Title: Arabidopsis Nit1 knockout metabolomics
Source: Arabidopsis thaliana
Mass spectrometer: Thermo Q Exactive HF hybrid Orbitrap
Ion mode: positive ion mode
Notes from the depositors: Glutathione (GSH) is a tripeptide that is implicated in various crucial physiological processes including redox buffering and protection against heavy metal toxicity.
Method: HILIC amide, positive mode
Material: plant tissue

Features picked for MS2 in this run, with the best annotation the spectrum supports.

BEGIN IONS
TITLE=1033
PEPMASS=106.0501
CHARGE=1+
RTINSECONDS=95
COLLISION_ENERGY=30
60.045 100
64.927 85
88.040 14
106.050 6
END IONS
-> Likely formula C3H7NO3 ([M+H]+, ion C3H8NO3+). Likely class: Carboxylic acids and derivatives.
Possible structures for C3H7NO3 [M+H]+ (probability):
  SERINE, NC(CO)C(=O)O (0.41)
  other (0.59)
Annotated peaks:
  60.045 C2H6NO+ (CH2O2 lost)
  88.040 C3H6NO2+ (H2O lost)
  106.050 precursor

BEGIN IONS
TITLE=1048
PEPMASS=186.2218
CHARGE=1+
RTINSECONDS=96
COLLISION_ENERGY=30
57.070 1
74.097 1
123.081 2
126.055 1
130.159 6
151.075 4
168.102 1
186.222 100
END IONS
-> The ion is C12H28N+. Likely class: Organonitrogen compounds.
Annotated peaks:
  57.070 C4H9+
  74.097 C4H12N+
  130.159 C8H20N+ (C4H8 lost)
  186.222 precursor

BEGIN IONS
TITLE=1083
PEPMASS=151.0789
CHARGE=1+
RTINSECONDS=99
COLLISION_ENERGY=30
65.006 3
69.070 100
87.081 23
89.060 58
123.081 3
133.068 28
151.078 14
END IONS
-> Likely formula C6H14O2S ([M+H]+, ion C6H15O2S+).
Possible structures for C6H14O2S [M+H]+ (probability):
  5-methylsulfinylpentan-1-ol, CS(=O)CCCCCO (0.19)
  2-methyl-4-methylsulfinylbutan-2-ol, CS(=O)CCC(C)(C)O (0.07)
  CC(O)CCC[S+](C)[O-] (in silico) (0.03)
  CCCC(O)C[S+](C)[O-] (in silico) (0.03)
  other (0.68)
Annotated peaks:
  69.070 C5H9+ (CH6O2S lost)
  87.081 C5H11O+ (CH4OS lost)
  89.060 C4H9O2+ (C2H6S lost)
  133.068 C6H13OS+ (H2O lost)
  151.078 precursor

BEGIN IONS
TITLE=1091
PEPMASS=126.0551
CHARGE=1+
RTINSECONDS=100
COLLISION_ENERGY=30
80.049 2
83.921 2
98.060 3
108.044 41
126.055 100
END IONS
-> Likely formula C6H7NO2 ([M+H]+, ion C6H8NO2+).
Possible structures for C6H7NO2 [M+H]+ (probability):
  4-Aminocatechol, Nc1ccc(O)c(O)c1 (0.18)
  3-aminobenzene-1,2-diol, Nc1cccc(O)c1O (0.03)
  other (0.79)
Annotated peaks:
  80.049 C5H6N+ (CH2O2 lost)
  98.060 C5H8NO+ (CO lost)
  108.044 C6H6NO+ (H2O lost)
  126.055 precursor

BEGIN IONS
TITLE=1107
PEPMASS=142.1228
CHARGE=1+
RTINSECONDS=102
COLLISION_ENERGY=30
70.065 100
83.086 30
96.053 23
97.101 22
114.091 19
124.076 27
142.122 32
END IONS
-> The ion is C8H16NO+.
Annotated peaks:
  70.065 C4H8N+ (C4H8O lost)
  83.086 C6H11+ (C2H5NO lost)
  97.101 C7H13+ (CH3NO lost)
  114.091 C6H12NO+ (C2H4 lost)
  142.122 precursor
